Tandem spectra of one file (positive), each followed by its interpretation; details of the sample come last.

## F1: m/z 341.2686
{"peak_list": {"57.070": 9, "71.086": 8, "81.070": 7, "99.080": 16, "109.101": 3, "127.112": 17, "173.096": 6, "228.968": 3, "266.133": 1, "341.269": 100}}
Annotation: The ion is C20H37O4+. Confidence 0.98. Eluted at 385 s. CE 23.
Annotated peaks: 57.070 C4H9+; 71.086 C5H11+; 81.070 C6H9+; 99.080 C6H11O+; 109.101 C8H13+; 127.112 C8H15O+; 173.096 C12H13O+; 341.269 precursor

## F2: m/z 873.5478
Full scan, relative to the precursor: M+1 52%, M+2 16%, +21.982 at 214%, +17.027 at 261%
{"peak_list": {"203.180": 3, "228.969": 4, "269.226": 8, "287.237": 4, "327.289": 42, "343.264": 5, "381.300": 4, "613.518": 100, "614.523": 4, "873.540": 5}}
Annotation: Lipid PI 37:4 (C46H81O13P, [M+H]+); chains and positions are not fixed. Confidence 0.97. Eluted at 391 s. CE 23.
Annotated peaks: 269.226 C20H29+; 287.237 C20H31O+; 327.289 C20H39O3+; 613.518 C40H69O4+; 873.540 precursor

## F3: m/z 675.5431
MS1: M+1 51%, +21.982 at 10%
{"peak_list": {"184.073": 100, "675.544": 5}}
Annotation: Likely formula C37H75N2O6P ([M+H]+, ion C37H76N2O6P+). Confidence 0.92. Eluted at 392 s. CE 23.
Annotated peaks: 184.073 C5H15NO4P+; 675.544 precursor

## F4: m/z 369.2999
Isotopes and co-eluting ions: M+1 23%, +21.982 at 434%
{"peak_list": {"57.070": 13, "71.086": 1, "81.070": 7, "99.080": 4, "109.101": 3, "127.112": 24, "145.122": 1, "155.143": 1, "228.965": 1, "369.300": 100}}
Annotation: The ion is C22H41O4+. Confidence 1.00. Eluted at 397 s. CE 23.
Annotated peaks: 57.070 C4H9+; 71.086 C5H11+; 81.070 C6H9+; 99.080 C6H11O+; 109.101 C8H13+; 127.112 C8H15O+; 145.122 C8H17O2+; 155.143 C10H19O+; 369.300 precursor

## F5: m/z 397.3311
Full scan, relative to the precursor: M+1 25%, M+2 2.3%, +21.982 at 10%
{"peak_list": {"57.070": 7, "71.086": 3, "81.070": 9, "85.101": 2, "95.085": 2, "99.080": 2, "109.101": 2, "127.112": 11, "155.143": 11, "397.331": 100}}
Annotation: The ion is C24H45O4+. Possibly formed in the source. Confidence 0.99. Eluted at 404 s. CE 23.
Annotated peaks: 57.070 C4H9+; 71.086 C5H11+; 81.070 C6H9+; 85.101 C6H13+; 95.085 C7H11+; 99.080 C6H11O+; 109.101 C8H13+; 127.112 C8H15O+; 155.143 C10H19O+; 397.331 precursor

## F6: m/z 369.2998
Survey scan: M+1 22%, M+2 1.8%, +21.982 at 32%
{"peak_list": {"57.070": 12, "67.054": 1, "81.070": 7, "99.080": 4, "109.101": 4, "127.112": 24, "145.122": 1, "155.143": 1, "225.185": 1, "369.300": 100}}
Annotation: The ion is C22H41O4+. Confidence 1.00. Eluted at 408 s. CE 23.
Annotated peaks: 57.070 C4H9+; 67.054 C5H7+; 81.070 C6H9+; 99.080 C6H11O+; 109.101 C8H13+; 127.112 C8H15O+; 155.143 C10H19O+; 225.185 C14H25O2+; 369.300 precursor

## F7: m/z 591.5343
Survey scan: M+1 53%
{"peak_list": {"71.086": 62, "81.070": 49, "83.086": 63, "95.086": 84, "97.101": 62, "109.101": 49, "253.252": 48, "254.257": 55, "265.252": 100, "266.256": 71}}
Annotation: Likely formula C38H72O5 ([M+H-H2O]+, ion C38H71O4+). Confidence 0.93. Eluted at 409 s. CE 23.
Annotated peaks: 71.086 C5H11+; 81.070 C6H9+; 83.086 C6H11+; 95.086 C7H11+; 97.101 C7H13+; 109.101 C8H13+; 253.252 C17H33O+; 265.252 C18H33O+

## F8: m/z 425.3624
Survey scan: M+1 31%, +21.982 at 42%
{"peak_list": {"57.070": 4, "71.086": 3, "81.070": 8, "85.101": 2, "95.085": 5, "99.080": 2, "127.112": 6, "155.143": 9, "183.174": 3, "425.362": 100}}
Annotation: The ion is C26H49O4+. Possibly formed in the source. Confidence 1.00. Eluted at 410 s. CE 23.
Annotated peaks: 57.070 C4H9+; 71.086 C5H11+; 81.070 C6H9+; 85.101 C6H13+; 95.085 C7H11+; 99.080 C6H11O+; 127.112 C8H15O+; 155.143 C10H19O+; 183.174 C12H23O+; 425.362 precursor

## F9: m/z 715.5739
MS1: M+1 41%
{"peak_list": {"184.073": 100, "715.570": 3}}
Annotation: [M+H]+ of SM 35:2;O2, C40H79N2O6P (rule-based lipid annotation). Eluted at 413 s. CE 23.
Annotated peaks: 184.073 C5H15NO4P+; 715.570 precursor

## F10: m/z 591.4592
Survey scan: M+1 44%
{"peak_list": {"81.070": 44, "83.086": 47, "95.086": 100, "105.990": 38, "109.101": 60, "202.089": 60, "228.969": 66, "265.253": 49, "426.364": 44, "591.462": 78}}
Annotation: Tentative composition C34H64NaO6+. Eluted at 413 s. CE 23.
Annotated peaks: 81.070 C6H9+; 83.086 C6H11+; 95.086 C7H11+; 109.101 C8H13+; 265.253 C18H33O+; 591.462 precursor

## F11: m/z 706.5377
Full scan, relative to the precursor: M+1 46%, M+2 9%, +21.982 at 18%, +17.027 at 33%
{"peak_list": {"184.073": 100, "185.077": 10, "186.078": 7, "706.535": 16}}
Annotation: Likely formula C38H76NO8P ([M+H]+, ion C38H77NO8P+). Confidence 0.97. Eluted at 414 s. CE 23.
Annotated peaks: 184.073 C5H15NO4P+; 706.535 precursor

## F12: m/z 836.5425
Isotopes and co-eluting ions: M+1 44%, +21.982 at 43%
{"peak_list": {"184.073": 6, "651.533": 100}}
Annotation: [M+H]+ of PS 40:6, C46H78NO10P (rule-based lipid annotation). Eluted at 414 s. CE 23.

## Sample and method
Species: Homo sapiens
Instrument: Thermo Orbitrap Exploris 240
Preparation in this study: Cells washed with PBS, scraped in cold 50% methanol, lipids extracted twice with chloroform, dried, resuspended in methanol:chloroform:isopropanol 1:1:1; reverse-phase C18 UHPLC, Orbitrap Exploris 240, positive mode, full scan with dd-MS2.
Strain: HFF-hTERT fibroblasts
Treatment: HCMV infection (TB40/E-GFP)
Time: 24 hours post infection
Material: cultured fibroblast cells
Sample: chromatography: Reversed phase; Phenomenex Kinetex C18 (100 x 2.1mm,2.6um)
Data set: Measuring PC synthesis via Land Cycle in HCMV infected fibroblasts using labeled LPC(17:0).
